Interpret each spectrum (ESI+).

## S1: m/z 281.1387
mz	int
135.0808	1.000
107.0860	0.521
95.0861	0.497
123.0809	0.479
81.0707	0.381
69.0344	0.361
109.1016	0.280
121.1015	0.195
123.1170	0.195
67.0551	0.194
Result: Ion formula C15H21O5+; adduct and structure open. Estimated probability 0.99. Elutes at 954 s.
Peak assignments: 67.0551 C5H7+ | 69.0344 C4H5O+ | 81.0707 C6H9+ | 95.0861 C7H11+ | 107.0860 C8H11+ | 109.1016 C8H13+ | 121.1015 C9H13+ | 123.0809 C8H11O+ | 123.1170 C9H15+ | 135.0808 C9H11O+

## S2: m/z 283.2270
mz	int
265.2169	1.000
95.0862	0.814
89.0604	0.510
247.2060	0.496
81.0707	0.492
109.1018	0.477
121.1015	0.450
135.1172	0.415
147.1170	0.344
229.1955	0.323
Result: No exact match. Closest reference: FA 18:2;O3 ([M+H-H2O]+ 311.2217), shifted by -27.9949 (-CO). 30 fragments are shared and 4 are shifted. Ion formula C17H31O3+. Treat the relationship as a lead only. Elutes at 956 s.
Peak assignments: 81.0707 C6H9+ | 95.0862 C7H11+ | 109.1018 C8H13+ | 121.1015 C9H13+ | 135.1172 C10H15+ | 147.1170 C11H15+ | 229.1955 C17H25+ | 247.2060 C17H27O+ | 265.2169 C17H29O2+

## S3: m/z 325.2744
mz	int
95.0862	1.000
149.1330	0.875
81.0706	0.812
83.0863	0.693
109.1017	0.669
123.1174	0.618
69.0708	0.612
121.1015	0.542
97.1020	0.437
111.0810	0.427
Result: Ion formula C20H37O3+; adduct and structure open. Estimated probability 0.99. Elutes at 959 s.
Peak assignments: 69.0708 C5H9+ | 81.0706 C6H9+ | 83.0863 C6H11+ | 95.0862 C7H11+ | 97.1020 C7H13+ | 109.1017 C8H13+ | 111.0810 C7H11O+ | 121.1015 C9H13+ | 123.1174 C9H15+ | 149.1330 C11H17+

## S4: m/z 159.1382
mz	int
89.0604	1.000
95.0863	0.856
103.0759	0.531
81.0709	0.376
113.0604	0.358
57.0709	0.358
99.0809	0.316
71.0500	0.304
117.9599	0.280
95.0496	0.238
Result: C9H19O2+; most likely C9H18O2 as [M+H]+. No structure assigned. Estimated probability 0.98. Elutes at 960 s.
Structure candidates for C9H18O2 [M+H]+, most likely first: 0.15 Perlargonic acid, CCCCCCCCC(=O)O | 0.14 7-methyloctanoic acid, CC(C)CCCCCC(=O)O | 0.08 6-methyloctanoic acid, CCC(C)CCCCC(=O)O | 0.07 4-Methyl-octanoic Acid, CCCCC(C)CCC(=O)O | 0.56 not listed
Peak assignments: 57.0709 C4H9+ | 71.0500 C4H7O+ | 81.0709 C6H9+ | 95.0863 C7H11+ | 99.0809 C6H11O+ | 103.0759 C5H11O2+

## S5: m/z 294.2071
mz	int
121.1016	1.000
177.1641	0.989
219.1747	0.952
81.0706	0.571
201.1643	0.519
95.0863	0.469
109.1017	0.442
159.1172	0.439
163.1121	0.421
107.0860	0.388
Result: Ion formula C17H28NO3+; adduct and structure open. Estimated probability 0.99. Elutes at 961 s.
Peak assignments: 81.0706 C6H9+ | 95.0863 C7H11+ | 107.0860 C8H11+ | 109.1017 C8H13+ | 121.1016 C9H13+ | 159.1172 C12H15+ | 163.1121 C11H15O+ | 177.1641 C13H21+ | 201.1643 C15H21+ | 219.1747 C15H23O+

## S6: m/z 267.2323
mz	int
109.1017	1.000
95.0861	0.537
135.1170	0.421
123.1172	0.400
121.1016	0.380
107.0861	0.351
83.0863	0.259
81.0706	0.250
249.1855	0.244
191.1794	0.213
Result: C17H31O2+; most likely C17H30O2 as [M+H]+. No structure assigned. Estimated probability 0.80. Elutes at 962 s.
Peak assignments: 81.0706 C6H9+ | 83.0863 C6H11+ | 95.0861 C7H11+ | 107.0861 C8H11+ | 109.1017 C8H13+ | 121.1016 C9H13+ | 123.1172 C9H15+ | 135.1170 C10H15+ | 191.1794 C14H23+

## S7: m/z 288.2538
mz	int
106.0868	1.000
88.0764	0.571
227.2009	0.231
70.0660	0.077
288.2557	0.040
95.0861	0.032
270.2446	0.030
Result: [M+H]+ of Lauryl diethanolamide (C16H33NO3); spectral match. CCCCCCCCCCCC(=O)N(CCO)CCO Branching and double-bond position are not determined by this spectrum. Elutes at 962 s.
Peak assignments: 70.0660 C4H8N+ | 88.0764 C4H10NO+ | 95.0861 C7H11+ | 106.0868 C4H12NO2+ | 227.2009 C14H27O2+ | 270.2446 C16H32NO2+ | 288.2557 C16H34NO3+ precursor

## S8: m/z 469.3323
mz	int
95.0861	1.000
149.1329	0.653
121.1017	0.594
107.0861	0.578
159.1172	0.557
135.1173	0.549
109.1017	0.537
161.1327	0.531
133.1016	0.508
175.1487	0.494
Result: Ion formula C30H45O4+; adduct and structure open. Likely class: Prenol lipids. Estimated probability 1.00. Elutes at 965 s.
Peak assignments: 95.0861 C7H11+ | 107.0861 C8H11+ | 109.1017 C8H13+ | 121.1017 C9H13+ | 133.1016 C10H13+ | 135.1173 C10H15+ | 149.1329 C11H17+ | 159.1172 C12H15+ | 161.1327 C12H17+ | 175.1487 C13H19+

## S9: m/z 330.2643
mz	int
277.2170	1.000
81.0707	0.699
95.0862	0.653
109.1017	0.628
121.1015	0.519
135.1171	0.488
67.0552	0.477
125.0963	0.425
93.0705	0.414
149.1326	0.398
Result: C18H36NO4+; most likely C18H32O4 as [M+NH4]+. No structure assigned. Estimated probability 0.96. Elutes at 966 s.
Peak assignments: 67.0552 C5H7+ | 81.0707 C6H9+ | 93.0705 C7H9+ | 95.0862 C7H11+ | 109.1017 C8H13+ | 121.1015 C9H13+ | 125.0963 C8H13O+ | 135.1171 C10H15+ | 149.1326 C11H17+ | 277.2170 C18H29O2+

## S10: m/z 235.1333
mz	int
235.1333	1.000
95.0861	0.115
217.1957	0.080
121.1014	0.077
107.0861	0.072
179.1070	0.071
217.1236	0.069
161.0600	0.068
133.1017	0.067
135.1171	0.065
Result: Ion formula C14H19O3+; adduct and structure open. Estimated probability 0.99. Elutes at 968 s.
Peak assignments: 95.0861 C7H11+ | 107.0861 C8H11+ | 121.1014 C9H13+ | 133.1017 C10H13+ | 135.1171 C10H15+ | 161.0600 C10H9O2+ | 179.1070 C11H15O2+ | 217.1236 C14H17O2+ | 235.1333 C14H19O3+ precursor

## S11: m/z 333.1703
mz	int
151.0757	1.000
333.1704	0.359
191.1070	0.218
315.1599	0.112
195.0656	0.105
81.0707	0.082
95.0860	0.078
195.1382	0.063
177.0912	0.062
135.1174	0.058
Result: Ion formula C19H25O5+; adduct and structure open. Estimated probability 0.99. Elutes at 970 s.
Peak assignments: 81.0707 C6H9+ | 95.0860 C7H11+ | 135.1174 C10H15+ | 151.0757 C9H11O2+ | 177.0912 C11H13O2+ | 191.1070 C12H15O2+ | 195.0656 C10H11O4+ | 195.1382 C12H19O2+ | 315.1599 C19H23O4+ | 333.1704 C19H25O5+ precursor

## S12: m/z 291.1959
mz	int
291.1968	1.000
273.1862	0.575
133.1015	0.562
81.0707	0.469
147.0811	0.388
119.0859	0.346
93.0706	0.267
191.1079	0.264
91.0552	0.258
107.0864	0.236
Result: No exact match. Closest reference: FA 18:2;O3 ([M+H-2H2O]+ 293.2111), shifted by -2.0157 (-H2). 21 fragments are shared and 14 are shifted. Ion formula C18H27O3+. The formula is firmer than the structure. Elutes at 970 s.
Peak assignments: 81.0707 C6H9+ | 91.0552 C7H7+ | 93.0706 C7H9+ | 107.0864 C8H11+ | 119.0859 C9H11+ | 133.1015 C10H13+ | 147.0811 C10H11O+ | 273.1862 C18H25O2+ | 291.1968 C18H27O3+ precursor

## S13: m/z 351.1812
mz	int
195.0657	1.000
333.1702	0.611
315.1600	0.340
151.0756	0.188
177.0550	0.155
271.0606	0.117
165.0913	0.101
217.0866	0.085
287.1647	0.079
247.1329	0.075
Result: C19H27O6+; most likely C19H26O6 as [M+H]+. No structure assigned. Estimated probability 0.87. Elutes at 971 s.
Peak assignments: 151.0756 C9H11O2+ | 165.0913 C10H13O2+ | 177.0550 C10H9O3+ | 195.0657 C10H11O4+ | 217.0866 C13H13O3+ | 247.1329 C15H19O3+ | 287.1647 C18H23O3+ | 315.1600 C19H23O4+ | 333.1702 C19H25O5+

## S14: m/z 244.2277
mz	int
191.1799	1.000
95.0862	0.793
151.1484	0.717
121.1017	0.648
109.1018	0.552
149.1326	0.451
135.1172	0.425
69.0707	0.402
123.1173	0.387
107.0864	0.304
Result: Ion formula C14H30NO2+; adduct and structure open. Estimated probability 1.00. Elutes at 975 s.
Peak assignments: 69.0707 C5H9+ | 95.0862 C7H11+ | 107.0864 C8H11+ | 109.1018 C8H13+ | 121.1017 C9H13+ | 123.1173 C9H15+ | 149.1326 C11H17+ | 151.1484 C11H19+ | 191.1799 C14H23+

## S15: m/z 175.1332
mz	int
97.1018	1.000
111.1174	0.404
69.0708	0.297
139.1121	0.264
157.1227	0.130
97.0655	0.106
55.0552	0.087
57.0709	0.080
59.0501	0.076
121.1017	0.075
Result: C9H19O3+; most likely C9H18O3 as [M+H]+. No structure assigned. Estimated probability 0.99. Elutes at 976 s.
Structure candidates for C9H18O3 [M+H]+, most likely first: 0.06 Nonanoic acid, 3-hydroxy-, (S)-, CCCCCCC(O)CC(=O)O | 0.05 3-hydroxy-4-methyloctanoic acid, CCCCC(C)C(O)CC(=O)O | 0.89 not listed
Peak assignments: 55.0552 C4H7+ | 57.0709 C4H9+ | 59.0501 C3H7O+ | 69.0708 C5H9+ | 97.0655 C6H9O+ | 97.1018 C7H13+ | 111.1174 C8H15+ | 121.1017 C9H13+ | 139.1121 C9H15O+ | 157.1227 C9H17O2+

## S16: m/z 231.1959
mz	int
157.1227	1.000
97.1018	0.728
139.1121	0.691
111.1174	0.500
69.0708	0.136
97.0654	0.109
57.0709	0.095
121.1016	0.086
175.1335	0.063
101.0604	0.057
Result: C13H27O3+; most likely C13H26O3 as [M+H]+. No structure assigned. Estimated probability 0.99. Elutes at 976 s.
Peak assignments: 57.0709 C4H9+ | 69.0708 C5H9+ | 97.0654 C6H9O+ | 97.1018 C7H13+ | 101.0604 C5H9O2+ | 111.1174 C8H15+ | 121.1016 C9H13+ | 157.1227 C9H17O2+ | 175.1335 C9H19O3+

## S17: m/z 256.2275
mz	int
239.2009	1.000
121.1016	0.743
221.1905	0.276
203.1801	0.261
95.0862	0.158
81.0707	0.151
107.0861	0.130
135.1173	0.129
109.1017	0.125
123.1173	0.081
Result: Ion formula C15H30NO2+; adduct and structure open. Estimated probability 1.00. Elutes at 981 s.
Peak assignments: 81.0707 C6H9+ | 95.0862 C7H11+ | 107.0861 C8H11+ | 109.1017 C8H13+ | 121.1016 C9H13+ | 123.1173 C9H15+ | 135.1173 C10H15+ | 203.1801 C15H23+ | 221.1905 C15H25O+ | 239.2009 C15H27O2+

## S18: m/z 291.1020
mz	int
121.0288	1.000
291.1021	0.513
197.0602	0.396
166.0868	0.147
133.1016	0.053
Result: C19H15O3+; most likely C19H14O3 as [M+H]+. No structure assigned. Estimated probability 0.96. Elutes at 981 s.
Structure candidates for C19H14O3 [M+H]+, most likely first: 0.13 (4-hydroxyphenyl)-(4-phenoxyphenyl)methanone, O=C(c1ccc(O)cc1)c1ccc(Oc2ccccc2)cc1 | 0.10 (4-hydroxyphenyl)-[4-(4-hydroxyphenyl)phenyl]methanone, O=C(c1ccc(O)cc1)c1ccc(-c2ccc(O)cc2)cc1 | 0.05 (2-hydroxyphenyl)-(4-phenoxyphenyl)methanone, O=C(c1ccc(Oc2ccccc2)cc1)c1ccccc1O | 0.03 (4-hydroxyphenyl)-(4-hydroxy-3-phenylphenyl)methanone, O=C(c1ccc(O)cc1)c1ccc(O)c(-c2ccccc2)c1 | 0.69 not listed
Peak assignments: 121.0288 C7H5O2+ | 197.0602 C13H9O2+ | 291.1021 C19H15O3+ precursor

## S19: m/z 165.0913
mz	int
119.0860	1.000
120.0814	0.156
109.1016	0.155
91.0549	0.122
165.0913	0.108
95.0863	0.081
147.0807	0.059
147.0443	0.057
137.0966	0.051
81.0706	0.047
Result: Level 4: C10H13O2+. Elutes at 981 s.
Peak assignments: 81.0706 C6H9+ | 91.0549 C7H7+ | 95.0863 C7H11+ | 109.1016 C8H13+ | 119.0860 C9H11+ | 137.0966 C9H13O+ | 147.0807 C10H11O+ | 165.0913 C10H13O2+ precursor

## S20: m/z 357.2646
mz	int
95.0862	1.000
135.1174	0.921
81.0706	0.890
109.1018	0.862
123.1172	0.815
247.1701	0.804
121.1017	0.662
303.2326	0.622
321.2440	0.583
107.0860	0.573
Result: C20H37O5+; most likely C20H36O5 as [M+H]+. No structure assigned. Estimated probability 0.97. Elutes at 982 s.
Peak assignments: 81.0706 C6H9+ | 95.0862 C7H11+ | 107.0860 C8H11+ | 109.1018 C8H13+ | 121.1017 C9H13+ | 123.1172 C9H15+ | 135.1174 C10H15+ | 303.2326 C20H31O2+ | 321.2440 C20H33O3+

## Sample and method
Source given for the study: C57BL/6
Instrument: Q-Exactive
Study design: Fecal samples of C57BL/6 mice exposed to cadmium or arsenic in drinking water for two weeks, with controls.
Method: nanoLC Q-Exactive positive DDA
Data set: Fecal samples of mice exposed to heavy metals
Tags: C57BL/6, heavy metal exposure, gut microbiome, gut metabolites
